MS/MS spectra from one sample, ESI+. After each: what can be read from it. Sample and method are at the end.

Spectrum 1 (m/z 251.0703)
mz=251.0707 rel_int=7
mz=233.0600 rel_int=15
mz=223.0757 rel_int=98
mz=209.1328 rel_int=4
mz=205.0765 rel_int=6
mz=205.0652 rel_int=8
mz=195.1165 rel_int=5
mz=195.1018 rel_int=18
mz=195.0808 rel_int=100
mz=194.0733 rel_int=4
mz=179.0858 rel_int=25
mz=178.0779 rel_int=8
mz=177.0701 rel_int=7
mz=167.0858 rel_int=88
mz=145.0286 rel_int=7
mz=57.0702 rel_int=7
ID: Composition C16H11O3+; not identified further. Elutes at 18.3 min.
Annotated peaks: 251.0707: C16H11O3+ (precursor) | 233.0600: C16H9O2+ (H2O lost) | 223.0757: C15H11O2+ (CO lost) | 205.0652: C15H9O+ (CH2O2 lost) | 195.0808: C14H11O+ (C2O2 lost) | 179.0858: C14H11+ (C2O3 lost) | 177.0701: C14H9+ (C2H2O3 lost) | 167.0858: C13H11+ (C3O3 lost) | 145.0286: C9H5O2+

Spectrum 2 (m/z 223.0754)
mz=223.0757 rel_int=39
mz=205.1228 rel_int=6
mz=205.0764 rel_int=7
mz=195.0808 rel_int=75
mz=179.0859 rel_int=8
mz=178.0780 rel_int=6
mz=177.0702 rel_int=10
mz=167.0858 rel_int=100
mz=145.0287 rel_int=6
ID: Composition C15H11O2+; not identified further. Elutes at 18.3 min.
Annotated peaks: 223.0757: C15H11O2+ (precursor) | 195.0808: C14H11O+ (CO lost) | 179.0859: C14H11+ (CO2 lost) | 177.0702: C14H9+ (CH2O2 lost) | 167.0858: C13H11+ (C2O2 lost) | 145.0287: C9H5O2+ (C6H6 lost)

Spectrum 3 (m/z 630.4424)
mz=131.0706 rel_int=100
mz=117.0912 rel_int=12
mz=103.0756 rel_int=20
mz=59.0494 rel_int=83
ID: Ion C30H64NO12+, likely [M+NH4]+ of C30H60O12; structure open. Elutes at 18.3 min.
Annotated peaks: 131.0706: C6H11O3+ | 117.0912: C6H13O2+ | 103.0756: C5H11O2+ | 59.0494: C3H7O+
Candidates for C30H60O12 [M+NH4]+, with the chance of each: CC(O)COC(C)COC(C)COC(C)COC(C)COC(C)COC(C)COC(C)COC(C)COC(C)C(=O)O (in silico), p=0.11 | CC(O)COC(C)COC(C)COC(C)COC(C)COC(C)COC(C)COC(C)COC(C)COCCC(=O)O, p=0.04 | other, p=0.85

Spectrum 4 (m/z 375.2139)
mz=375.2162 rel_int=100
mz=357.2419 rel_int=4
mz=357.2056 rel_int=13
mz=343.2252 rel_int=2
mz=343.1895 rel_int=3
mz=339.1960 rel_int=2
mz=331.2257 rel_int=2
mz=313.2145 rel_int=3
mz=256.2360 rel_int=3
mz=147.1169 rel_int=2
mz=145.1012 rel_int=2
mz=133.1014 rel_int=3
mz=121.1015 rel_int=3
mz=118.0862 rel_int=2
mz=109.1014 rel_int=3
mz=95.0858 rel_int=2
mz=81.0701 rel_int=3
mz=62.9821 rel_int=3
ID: Ion C20H32NaO5+, likely [M+Na]+ of C20H32O5; structure open. Elutes at 18.4 min.
Annotated peaks: 375.2162: C20H32NaO5+ (precursor) | 357.2056: C20H30NaO4+ (H2O lost) | 343.1895: C19H28NaO4+ (CH4O lost) | 331.2257: C19H32NaO3+ (CO2 lost) | 313.2145: C19H30NaO2+ (CH2O3 lost) | 147.1169: C11H15+ | 145.1012: C11H13+ | 133.1014: C10H13+ | 121.1015: C9H13+ | 109.1014: C8H13+ | 95.0858: C7H11+ | 81.0701: C6H9+
Candidates for C20H32O5 [M+Na]+, with the chance of each: Thromboxane A2, CCCCCC(O)C=CC1OC2CC(O2)C1CC=CCCCC(=O)O, p=0.14 | Capillolide, C=C1C(=O)OC2(C)CCC1CC(O)C(C)(O)CCC=C(C)CCC2O, p=0.04 | other, p=0.82

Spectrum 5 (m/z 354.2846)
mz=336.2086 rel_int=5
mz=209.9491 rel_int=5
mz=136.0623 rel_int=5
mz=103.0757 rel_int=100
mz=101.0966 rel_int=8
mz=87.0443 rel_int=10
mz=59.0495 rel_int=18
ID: Ion C17H40NO6+, likely [M+NH4]+ of C17H36O6; structure open. Elutes at 18.5 min.
Annotated peaks: 103.0757: C5H11O2+ | 101.0966: C6H13O+ | 87.0443: C4H7O2+ | 59.0495: C3H7O+
Candidates for C17H36O6 [M+NH4]+, with the chance of each: CCCCOCCOCCOCOCCOCCOCCCC, p=0.42 | other, p=0.58

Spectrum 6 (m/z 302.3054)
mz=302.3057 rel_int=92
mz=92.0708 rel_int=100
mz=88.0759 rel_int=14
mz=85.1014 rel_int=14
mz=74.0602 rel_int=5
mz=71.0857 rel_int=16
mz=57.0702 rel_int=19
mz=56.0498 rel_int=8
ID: Ion C18H40NO2+, likely [M+H]+ of C18H39NO2; structure open. Elutes at 18.5 min.
Annotated peaks: 302.3057: C18H40NO2+ (precursor) | 92.0708: C3H10NO2+ | 88.0759: C4H10NO+ | 85.1014: C6H13+ | 74.0602: C3H8NO+ | 71.0857: C5H11+ | 57.0702: C4H9+ | 56.0498: C3H6N+

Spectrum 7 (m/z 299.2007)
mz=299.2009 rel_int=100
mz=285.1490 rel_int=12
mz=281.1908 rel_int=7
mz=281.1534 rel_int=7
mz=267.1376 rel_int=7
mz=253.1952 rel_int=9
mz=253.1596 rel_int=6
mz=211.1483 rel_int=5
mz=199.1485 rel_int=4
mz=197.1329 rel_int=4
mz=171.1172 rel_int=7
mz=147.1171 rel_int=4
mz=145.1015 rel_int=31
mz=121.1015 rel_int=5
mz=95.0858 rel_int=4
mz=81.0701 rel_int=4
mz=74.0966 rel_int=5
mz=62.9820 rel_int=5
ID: Composition C20H27O2+; not identified further. Elutes at 18.6 min.
Annotated peaks: 299.2009: C20H27O2+ (precursor) | 281.1908: C20H25O+ (H2O lost) | 253.1952: C19H25+ (CH2O2 lost) | 253.1596: C18H21O+ (C2H6O lost) | 211.1483: C16H19+ (C4H8O2 lost) | 199.1485: C15H19+ | 197.1329: C15H17+ | 171.1172: C13H15+ | 147.1171: C11H15+ | 145.1015: C11H13+ | 121.1015: C9H13+ | 95.0858: C7H11+ | 81.0701: C6H9+

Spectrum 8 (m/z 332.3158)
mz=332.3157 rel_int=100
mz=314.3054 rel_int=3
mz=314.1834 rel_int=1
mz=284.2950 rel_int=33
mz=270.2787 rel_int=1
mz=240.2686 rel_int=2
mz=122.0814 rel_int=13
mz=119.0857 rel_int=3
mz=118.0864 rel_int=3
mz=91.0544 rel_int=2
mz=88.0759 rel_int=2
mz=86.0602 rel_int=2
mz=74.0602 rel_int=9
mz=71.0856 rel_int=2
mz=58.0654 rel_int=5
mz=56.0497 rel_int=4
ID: Composition C19H42NO3+; not identified further. Elutes at 18.7 min.
Annotated peaks: 332.3157: C19H42NO3+ (precursor) | 314.3054: C19H40NO2+ (H2O lost) | 284.2950: C18H38NO+ (CH4O2 lost) | 270.2787: C17H36NO+ (C2H6O2 lost) | 240.2686: C16H34N+ (C3H8O3 lost) | 122.0814: C4H12NO3+ | 119.0857: C9H11+ | 118.0864: C5H12NO2+ | 91.0544: C7H7+ | 88.0759: C4H10NO+ | 86.0602: C4H8NO+ | 74.0602: C3H8NO+ | 71.0856: C5H11+ | 58.0654: C3H8N+ | 56.0497: C3H6N+

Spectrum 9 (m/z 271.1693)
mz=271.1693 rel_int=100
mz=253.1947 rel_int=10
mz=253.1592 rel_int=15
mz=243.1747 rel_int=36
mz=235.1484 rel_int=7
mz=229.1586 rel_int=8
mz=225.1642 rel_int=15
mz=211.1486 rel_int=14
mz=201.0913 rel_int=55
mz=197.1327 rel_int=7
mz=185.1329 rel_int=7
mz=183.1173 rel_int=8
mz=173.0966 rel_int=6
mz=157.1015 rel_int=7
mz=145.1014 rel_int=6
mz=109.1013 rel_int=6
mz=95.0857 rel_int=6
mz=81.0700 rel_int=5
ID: Composition C18H23O2+; not identified further. Elutes at 18.7 min.
Annotated peaks: 271.1693: C18H23O2+ (precursor) | 253.1592: C18H21O+ (H2O lost) | 243.1747: C17H23O+ (CO lost) | 235.1484: C18H19+ (2 H2O lost) | 229.1586: C16H21O+ (C2H2O lost) | 225.1642: C17H21+ (CH2O2 lost) | 211.1486: C16H19+ (C2H4O2 lost) | 201.0913: C13H13O2+ (C5H10 lost) | 197.1327: C15H17+ (C3H6O2 lost) | 185.1329: C14H17+ (C4H6O2 lost) | 183.1173: C14H15+ (C4H8O2 lost) | 173.0966: C12H13O+ (C6H10O lost) | 157.1015: C12H13+ | 145.1014: C11H13+ | 109.1013: C8H13+ | 95.0857: C7H11+ | 81.0700: C6H9+

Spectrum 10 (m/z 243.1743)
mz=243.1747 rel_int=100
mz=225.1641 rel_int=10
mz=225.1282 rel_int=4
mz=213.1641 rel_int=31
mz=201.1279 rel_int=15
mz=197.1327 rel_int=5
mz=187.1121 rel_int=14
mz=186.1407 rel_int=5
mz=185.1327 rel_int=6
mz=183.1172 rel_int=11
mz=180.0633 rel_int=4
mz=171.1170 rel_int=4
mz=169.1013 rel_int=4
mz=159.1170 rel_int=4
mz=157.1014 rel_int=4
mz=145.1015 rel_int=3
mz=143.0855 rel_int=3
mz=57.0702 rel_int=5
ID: Composition C17H23O+; not identified further. Elutes at 18.8 min.
Annotated peaks: 243.1747: C17H23O+ (precursor) | 225.1641: C17H21+ (H2O lost) | 213.1641: C16H21+ (CH2O lost) | 201.1279: C14H17O+ (C3H6 lost) | 197.1327: C15H17+ (C2H6O lost) | 187.1121: C13H15O+ (C4H8 lost) | 186.1407: C14H18+• | 185.1327: C14H17+ (C3H6O lost) | 183.1172: C14H15+ (C3H8O lost) | 171.1170: C13H15+ (C4H8O lost) | 169.1013: C13H13+ (C4H10O lost) | 159.1170: C12H15+ (C5H8O lost) | 157.1014: C12H13+ (C5H10O lost) | 145.1015: C11H13+ (C6H10O lost) | 143.0855: C11H11+ | 57.0702: C4H9+

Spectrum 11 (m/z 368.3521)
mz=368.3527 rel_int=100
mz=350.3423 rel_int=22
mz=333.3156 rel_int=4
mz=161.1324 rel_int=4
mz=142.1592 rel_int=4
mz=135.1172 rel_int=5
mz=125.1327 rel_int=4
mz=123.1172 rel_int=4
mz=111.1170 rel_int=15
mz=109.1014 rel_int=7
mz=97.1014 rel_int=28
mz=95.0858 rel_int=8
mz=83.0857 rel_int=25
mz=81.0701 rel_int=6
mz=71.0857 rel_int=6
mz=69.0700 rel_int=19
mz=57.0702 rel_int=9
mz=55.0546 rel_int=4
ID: Composition C23H46NO2+; not identified further. Elutes at 19.0 min.
Annotated peaks: 368.3527: C23H46NO2+ (precursor) | 350.3423: C23H44NO+ (H2O lost) | 333.3156: C23H41O+ (H2O + NH3 lost) | 161.1324: C12H17+ | 142.1592: C9H20N+ | 135.1172: C10H15+ | 125.1327: C9H17+ | 123.1172: C9H15+ | 111.1170: C8H15+ | 109.1014: C8H13+ | 97.1014: C7H13+ | 95.0858: C7H11+ | 83.0857: C6H11+ | 81.0701: C6H9+ | 71.0857: C5H11+ | 69.0700: C5H9+ | 57.0702: C4H9+ | 55.0546: C4H7+

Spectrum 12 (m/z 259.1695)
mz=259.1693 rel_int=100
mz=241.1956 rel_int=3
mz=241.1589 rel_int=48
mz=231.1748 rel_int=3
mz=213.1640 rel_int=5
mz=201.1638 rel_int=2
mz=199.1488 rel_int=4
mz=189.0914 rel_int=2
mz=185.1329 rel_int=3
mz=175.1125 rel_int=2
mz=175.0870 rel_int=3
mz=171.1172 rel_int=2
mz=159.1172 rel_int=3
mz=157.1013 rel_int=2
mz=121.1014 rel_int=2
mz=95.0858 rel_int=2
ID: Composition C17H23O2+; not identified further. Elutes at 19.0 min.
Annotated peaks: 259.1693: C17H23O2+ (precursor) | 241.1589: C17H21O+ (H2O lost) | 231.1748: C16H23O+ (CO lost) | 213.1640: C16H21+ (CH2O2 lost) | 201.1638: C15H21+ (C2H2O2 lost) | 199.1488: C15H19+ (C2H4O2 lost) | 189.0914: C12H13O2+ (C5H10 lost) | 185.1329: C14H17+ (C3H6O2 lost) | 175.1125: C12H15O+ (C5H8O lost) | 171.1172: C13H15+ (C4H8O2 lost) | 159.1172: C12H15+ | 157.1013: C12H13+ | 121.1014: C9H13+ | 95.0858: C7H11+

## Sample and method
MS platform: Q Exactive HF
Preparation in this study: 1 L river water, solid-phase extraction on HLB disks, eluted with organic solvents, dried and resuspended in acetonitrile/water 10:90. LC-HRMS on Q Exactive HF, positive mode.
Material: river surface water
Setting: river, Luxembourg monitoring
Extract: solid-phase extraction (HLB disk), acetonitrile/water 10:90
Method: LC-HRMS Q Exactive HF, positive mode
Project: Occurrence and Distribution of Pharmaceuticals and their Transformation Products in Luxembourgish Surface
